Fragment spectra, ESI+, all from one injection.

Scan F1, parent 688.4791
strong (>30%): 131.0694 [C6H11O3+]
medium (5-30%): 103.0747 [C5H11O2+] 115.0746 [C6H11O2+] 117.0902 [C6H13O2+] 175.1317 [C9H19O3+] 189.1108 [C9H17O4+]
Call: Ion C33H70NO13+, likely [M+NH4]+ of C33H66O13; structure open. (p = 0.98). Elutes at 570 s.
Possible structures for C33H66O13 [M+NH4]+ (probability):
  CC(O)COC(C)COC(C)COC(C)COC(C)COC(C)COC(C)COC(C)COC(C)COC(C)COC(C)C(=O)O (in silico) (0.12)
  CC(O)COC(C)COC(C)COC(C)COC(C)COC(C)COC(C)COC(C)COC(C)COC(C)COCCC(=O)O (0.06)
  other (0.82)

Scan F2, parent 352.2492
strong (>30%): 124.0054 [C2H6NO3S+] 334.2389 [C17H36NO3S+ loss of H2O]
medium (5-30%): 81.0695 [C6H9+] 83.0851 [C6H11+] 95.0849 [C7H11+] 97.1005 [C7H13+] 105.9950 [C2H4NO2S+] 109.1004 [C8H13+] 252.2669 [C17H34N+ loss of H4O4S] 352.2497 [precursor]
weak (<5%): 123.1159 [C9H15+]
Call: Ion C17H38NO4S+, likely [M+H]+ of C17H37NO4S; structure open. (p = 0.99). Elutes at 572 s.
Possible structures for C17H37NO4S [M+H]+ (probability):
  Capnine, CC(C)CCCCCCCCCCCC(O)C(N)CS(=O)(=O)O (0.30)
  CCCCCCCCCCCCCCC(O)C(N)CS(=O)(=O)O (in silico) (0.08)
  other (0.62)

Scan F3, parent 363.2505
strong (>30%): 81.0695 [C6H9+] 83.0851 [C6H11+] 93.0693 [C7H9+] 95.0849 [C7H11+] 97.1005 [C7H13+] 105.0692 [C8H9+] 107.0848 [C8H11+] 109.1005 [C8H13+] 119.0847 [C9H11+] 121.1003 [C9H13+] 123.1159 [C9H15+] 133.1003 [C10H13+] 135.1159 [C10H15+] 145.1001 [C11H13+] 147.1158 [C11H15+] 149.0225 [C8H5O3+] 149.0950 [C10H13O+] 161.1315 [C12H17+] 171.1157 [C13H15+] 173.0950 [C12H13O+] 187.0742 [C12H11O2+] 189.0899 [C12H13O2+] 191.1053 [C12H15O2+] 217.1208 [C14H17O2+] 229.1573 [C16H21O+] 327.2298 [C22H31O2+ loss of 2 H2O] 345.2402 [C22H33O3+ loss of H2O] 363.2502 [precursor]
medium (5-30%): 111.1161 [C8H15+] 131.0845 [C10H11+] 149.1315 [C11H17+] 157.1001 [C12H13+] 159.1158 [C12H15+] 173.1311 [C13H17+] 175.1105 [C12H15O+] 275.1626 [C17H23O3+ loss of C5H12O]
Call: Ion C22H35O4+, likely [M+H]+ of C22H34O4; structure open. (p = 0.76). Elutes at 572 s.

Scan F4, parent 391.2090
strong (>30%): 115.0746 [C6H11O2+] 149.0224 [C8H5O3+]
medium (5-30%): 81.0695 [C6H9+] 83.0851 [C6H11+] 95.0849 [C7H11+] 97.0642 [C6H9O+] 107.0848 [C8H11+] 109.1004 [C8H13+] 111.1161 [C8H15+] 121.1003 [C9H13+] 135.1158 [C10H15+] 167.0328 [C8H7O4+]
weak (<5%): 93.0693 [C7H9+] 119.0848 [C9H11+] 123.1161 [C9H15+]
Call: Composition C22H31O6+; not identified further. (p = 0.99). Elutes at 573 s.

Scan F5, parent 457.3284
strong (>30%): 81.0695 [C6H9+] 83.0851 [C6H11+] 93.0693 [C7H9+] 95.0849 [C7H11+] 97.1005 [C7H13+] 105.0692 [C8H9+] 107.0847 [C8H11+] 109.1004 [C8H13+] 119.0847 [C9H11+] 121.1003 [C9H13+] 123.1159 [C9H15+] 133.1003 [C10H13+] 135.1158 [C10H15+] 137.1315 [C10H17+] 145.1002 [C11H13+] 439.3231 457.3229 [precursor]
medium (5-30%): 97.0641 [C6H9O+] 109.0640 [C7H9O+] 111.0797 [C7H11O+] 121.0640 [C8H9O+] 125.0952 [C8H13O+] 131.0845 [C10H11+] 135.0795 [C9H11O+] 147.1159 [C11H15+] 149.1315 [C11H17+] 157.1001 [C12H13+] 159.1159 [C12H15+] 161.0950 [C11H13O+] 161.1315 [C12H17+] 171.1157 [C13H15+] 173.0949 [C12H13O+] 173.1311 [C13H17+] 205.0844 329.2455 421.3138
Call: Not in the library, but it fragments like Ergosterol peroxide (CC(C)C(C)C=CC(C)C1CCC2C1(C)CCC1C23C=CC2(CC(O)CCC12C)OO3) offset by +27.9949 = +CO. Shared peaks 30, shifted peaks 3. Ion C29H45O4+, neutral C29H44O4. The link is tentative. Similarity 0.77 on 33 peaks. Elutes at 574 s.

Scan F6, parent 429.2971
strong (>30%): 81.0695 [C6H9+] 93.0692 [C7H9+] 95.0849 [C7H11+] 105.0692 [C8H9+] 107.0848 [C8H11+] 109.1005 [C8H13+] 119.0847 [C9H11+] 121.1004 [C9H13+] 123.1160 [C9H15+] 127.1109 [C8H15O+] 133.1003 [C10H13+] 145.1003 [C11H13+] 393.2755 [C27H37O2+ loss of 2 H2O] 411.2856 [C27H39O3+ loss of H2O]
medium (5-30%): 83.0851 [C6H11+] 97.0641 [C6H9O+] 109.0641 [C7H9O+] 123.0796 [C8H11O+] 125.0952 [C8H13O+] 131.0848 [C10H11+] 135.0793 [C9H11O+] 135.1160 [C10H15+] 147.1159 [C11H15+] 149.0951 [C10H13O+] 149.1315 [C11H17+] 157.1003 [C12H13+] 159.1157 [C12H15+] 161.0953 [C11H13O+] 161.1315 [C12H17+] 171.1156 [C13H15+] 173.0951 [C12H13O+] 173.1311 [C13H17+] 175.0145 175.1105 [C12H15O+] 185.1312 [C14H17+] 199.1469 [C15H19+]
Call: Composition C27H41O4+; not identified further. (p = 1.00). Elutes at 575 s.

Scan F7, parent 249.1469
strong (>30%): 179.0689 [C10H11O3+ loss of C5H10] 231.1363 [C15H19O2+ loss of H2O] 249.1466 [precursor]
medium (5-30%): 95.0848 [C7H11+] 113.0224 [C5H5O3+] 121.1002 [C9H13+] 137.1315 [C10H17+] 175.0741 [C11H11O2+ loss of C4H10O] 193.0844 [C11H13O3+ loss of C4H8] 203.1416 [C14H19O+ loss of CH2O2] 213.1258 [C15H17O+ loss of 2 H2O]
weak (<5%): 81.0694 [C6H9+] 189.1260 [C13H17O+ loss of C2H4O2]
Call: Ion C15H21O3+, likely [M+H]+ of C15H20O3; structure open. (p = 0.77). Elutes at 576 s.

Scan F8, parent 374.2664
strong (>30%): 97.0641 [C6H9O+] 187.1316 [C10H19O3+] 290.2094 [C18H28NO2+ loss of C5H8O] 329.1937 357.1883 374.2673 [precursor]
medium (5-30%): 81.0695 [C6H9+] 85.0643 [C5H9O+] 99.0798 [C6H11O+] 113.0953 [C7H13O+] 143.0693 [C7H11O3+] 164.1056 [C10H14NO+] 241.1418 272.1989 [C18H26NO+] 356.2567 [C23H34NO2+ loss of H2O]
Call: Composition C23H36NO3+; not identified further. (p = 1.00). Elutes at 576 s.

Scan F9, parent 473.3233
strong (>30%): 85.1008 [C6H13+]
medium (5-30%): 81.0695 [C6H9+] 83.0851 [C6H11+] 93.0694 [C7H9+] 95.0849 [C7H11+] 97.1006 [C7H13+] 103.0747 [C5H11O2+] 105.0692 [C8H9+] 107.0848 [C8H11+] 109.0641 [C7H9O+] 109.1005 [C8H13+] 111.0796 [C7H11O+] 113.0953 [C7H13O+] 119.0847 [C9H11+] 121.1004 [C9H13+] 123.1159 [C9H15+] 125.0953 [C8H13O+] 131.0848 [C10H11+] 133.1004 [C10H13+] 135.1159 [C10H15+] 137.1316 [C10H17+] 145.1003 [C11H13+] 147.1157 [C11H15+] 151.1108 [C10H15O+] 157.1003 [C12H13+] 159.1158 [C12H15+] 173.0952 [C12H13O+] 177.1628 [C13H21+] 213.1263 [C15H17O+] 215.1418 [C15H19O+] 225.1261 [C16H17O+] 243.1367 [C16H19O2+] 409.3120 427.3189 [C28H43O3+ loss of CH2O2] 437.3018 [C29H41O3+ loss of 2 H2O] 455.3102
Call: Composition C29H45O5+; not identified further. (p = 0.98). Elutes at 578 s.

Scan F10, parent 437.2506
strong (>30%): 97.1006 [C7H13+] 111.1161 [C8H15+] 125.0953 [C8H13O+] 129.1265 [C8H17O+] 143.1058 [C8H15O2+] 149.0224 [C8H5O3+]
medium (5-30%): 81.0695 [C6H9+] 83.0851 [C6H11+] 85.1007 [C6H13+] 95.0849 [C7H11+] 107.0848 [C8H11+] 109.1005 [C8H13+] 121.1003 [C9H13+] 167.0328 [C8H7O4+]
weak (<5%): 93.0693 [C7H9+] 119.0847 [C9H11+]
Call: Ion C24H37O7+, likely [M+H]+ of C24H36O7; structure open. (p = 0.90). Elutes at 579 s.

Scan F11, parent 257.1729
strong (>30%): 81.0695 [C6H9+] 257.1723 [precursor]
medium (5-30%): 79.0539 [C6H7+] 95.0849 [C7H11+] 99.0798 [C6H11O+] 109.1005 [C8H13+]
weak (<5%): 83.0851 [C6H11+] 89.0593 97.1006 [C7H13+] 107.0849 [C8H11+] 123.1160 [C9H15+] 133.1002 [C10H13+] 137.1316 [C10H17+] 145.1006 [C11H13+] 147.1160 [C11H15+] 157.1003 [C12H13+] 165.1263 [C11H17O+ loss of C3H8O3] 169.1215 [C10H17O2+ loss of C4H8O2] 197.1316 199.1472 239.1419 239.1797
Call: Composition C14H25O4+; not identified further. (p = 0.99). Elutes at 580 s.

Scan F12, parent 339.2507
strong (>30%): 109.1004 [C8H13+]
medium (5-30%): 81.0694 [C6H9+] 83.0487 [C5H7O+] 93.0692 [C7H9+] 95.0848 [C7H11+] 107.0848 [C8H11+] 111.0432 [C6H7O2+] 121.0639 [C8H9O+] 121.1002 [C9H13+] 123.1158 [C9H15+] 137.0950 [C9H13O+] 151.1106 [C10H15O+] 153.0899 [C9H13O2+] 159.1157 [C12H15+] 177.1261 [C12H17O+] 177.1621 [C13H21+] 193.1573 [C13H21O+] 235.1676 [C15H23O2+]
weak (<5%): 95.0484 [C6H7O+] 179.1053 [C11H15O2+]
Call: Ion C20H35O4+, likely [M+H]+ of C20H34O4; structure open. (p = 0.80). Elutes at 581 s.

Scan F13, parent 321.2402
strong (>30%): 97.0642 [C6H9O+] 109.1005 [C8H13+] 137.0952 [C9H13O+] 193.1574 [C13H21O+] 321.2398 [precursor]
medium (5-30%): 81.0695 [C6H9+] 85.0643 [C5H9O+] 93.0693 [C7H9+] 95.0485 [C6H7O+] 95.0849 [C7H11+] 99.0798 [C6H11O+] 105.0692 [C8H9+] 107.0848 [C8H11+] 109.0641 [C7H9O+] 111.0797 [C7H11O+] 119.0847 [C9H11+] 121.0640 [C8H9O+] 121.1003 [C9H13+] 123.1159 [C9H15+] 127.0744 [C7H11O2+] 133.1003 [C10H13+] 135.0795 [C9H11O+] 135.1158 [C10H15+] 145.1002 [C11H13+] 147.1159 [C11H15+] 151.1108 [C10H15O+] 155.1056 [C9H15O2+] 159.1158 [C12H15+] 161.1314 [C12H17+] 177.1262 [C12H17O+] 179.1055 [C11H15O2+] 221.1885 [C15H25O+] 235.1677 [C15H23O2+ loss of C5H10O] 245.1884 [C17H25O+ loss of C3H8O2] 285.2188 [C20H29O+ loss of 2 H2O] 303.2296 [C20H31O2+ loss of H2O]
Call: Composition C20H33O3+; not identified further. (p = 1.00). Elutes at 581 s.

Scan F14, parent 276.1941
strong (>30%): 161.0951 [C11H13O+] 234.1838 [C15H24NO+ loss of C2H2O] 276.1942 [precursor]
medium (5-30%): 175.1106 [C12H15O+] 177.1262 [C12H17O+ loss of C5H9NO] 189.1625 [C14H21+ loss of C3H5NO2] 203.1052 [C13H15O2+ loss of C4H11N] 213.1625 [C16H21+ loss of CH5NO2] 217.1574 [C15H21O+ loss of C2H5NO] 220.1319 [C13H18NO2+ loss of C4H8] 231.1729 [C16H23O+ loss of CH3NO] 259.1676 [C17H23O2+ loss of NH3]
weak (<5%): 133.1003 [C10H13+] 173.1314 [C13H17+] 189.1261 [C13H17O+ loss of C4H9NO] 199.1468 [C15H19+ loss of C2H7NO2]
Call: Composition C17H26NO2+; not identified further. (p = 0.98). Elutes at 582 s.

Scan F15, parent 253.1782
strong (>30%): 109.1005 [C8H13+]
medium (5-30%): 81.0695 [C6H9+] 83.0487 [C5H7O+] 95.0849 [C7H11+] 98.9835 107.0848 [C8H11+] 111.0433 [C6H7O2+] 123.1160 [C9H15+] 153.0900 [C9H13O2+] 177.1262 [C12H17O+ loss of C3H8O2] 179.1055 [C11H15O2+ loss of C4H10O] 235.1680 [C15H23O2+ loss of H2O] 253.1783 [precursor]
weak (<5%): 93.0693 [C7H9+] 111.0797 [C7H11O+] 119.0848 [C9H11+] 133.1003 [C10H13+] 137.0953 [C9H13O+] 151.1108 [C10H15O+] 167.1057 [C10H15O2+ loss of C5H10O] 197.1155 [C11H17O3+ loss of C4H8]
Call: Ion C15H25O3+, likely [M+H]+ of C15H24O3; structure open. (p = 0.83). Elutes at 583 s.

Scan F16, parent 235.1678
strong (>30%): 109.1005 [C8H13+]
medium (5-30%): 81.0695 [C6H9+] 83.0488 [C5H7O+] 93.0694 [C7H9+] 95.0850 [C7H11+] 105.0693 [C8H9+] 107.0849 [C8H11+] 111.0434 [C6H7O2+] 119.0849 [C9H11+] 121.0639 [C8H9O+] 121.1004 [C9H13+] 123.1160 [C9H15+] 133.1004 [C10H13+] 135.1158 [C10H15+] 137.0950 [C9H13O+ loss of C6H10O] 147.1159 [C11H15+ loss of C4H8O2] 149.0226 159.1159 [C12H15+ loss of C3H8O2] 161.1317 [C12H17+ loss of C3H6O2] 175.1110 [C12H15O+ loss of C3H8O] 175.1471 [C13H19+ loss of C2H4O2] 177.1263 [C12H17O+ loss of C3H6O] 179.1057 [C11H15O2+ loss of C4H8] 189.1629 [C14H21+ loss of CH2O2] 217.1577 [C15H21O+ loss of H2O] 217.1938 235.1677 [precursor]
weak (<5%): 135.0795 [C9H11O+] 149.1316 [C11H17+ loss of C4H6O2] 157.1005 [C12H13+ loss of C3H10O2] 161.0952 [C11H13O+ loss of C4H10O]
Call: Ion C15H23O2+, likely [M+H]+ of C15H22O2; structure open. (p = 0.71). Elutes at 583 s.

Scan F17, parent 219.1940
strong (>30%): 89.0592 101.0955 [C6H13O+]
medium (5-30%): 83.0851 [C6H11+] 107.0696 [C4H11O3+] 145.1213 [C8H17O2+ loss of C4H10O] 163.1319 [C8H19O3+ loss of C4H8]
Call: Composition C12H27O3+; not identified further. (p = 1.00). Elutes at 584 s.

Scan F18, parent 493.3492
strong (>30%): 81.0695 [C6H9+] 93.0693 [C7H9+] 95.0849 [C7H11+] 107.0848 [C8H11+] 109.1005 [C8H13+] 113.0953 [C7H13O+] 121.1004 [C9H13+] 123.1160 [C9H15+] 159.1158 [C12H15+] 177.1263 [C12H17O+] 223.1312 [C13H19O3+] 241.1418 [C13H21O4+]
medium (5-30%): 83.0851 [C6H11+] 97.1006 [C7H13+] 105.0692 [C8H9+] 119.0848 [C9H11+] 125.0953 [C8H13O+] 127.1109 [C8H15O+] 133.1003 [C10H13+] 135.1159 [C10H15+] 137.1316 [C10H17+] 139.1108 [C9H15O+] 145.1002 [C11H13+] 147.1158 [C11H15+] 149.1315 [C11H17+] 153.0901 [C9H13O2+] 155.0694 [C8H11O3+] 155.1420 [C10H19O+] 173.1314 [C13H17+] 175.1469 [C13H19+] 177.1624 [C13H21+] 195.1365 [C12H19O2+] 243.2093 [C18H27+] 279.2302 [C18H31O2+] 457.3299 475.3406
Call: Composition C29H49O6+; not identified further. (p = 1.00). Elutes at 586 s.

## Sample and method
Source given for the study: environmental samples
Instrument: Q Exactive
Study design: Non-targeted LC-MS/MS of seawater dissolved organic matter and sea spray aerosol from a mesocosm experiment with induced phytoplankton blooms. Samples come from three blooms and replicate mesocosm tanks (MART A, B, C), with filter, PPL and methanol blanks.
Preparation in this study: Seawater DOM extracted by PPL solid-phase extraction; aerosol samples collected on filters; LC-MS/MS on Q Exactive; 10 uL injection for DOM.
Bloom: 2
Material: sea spray aerosol
Setting: BEAST 2018 mesocosm experiment
Time: time point B
Study: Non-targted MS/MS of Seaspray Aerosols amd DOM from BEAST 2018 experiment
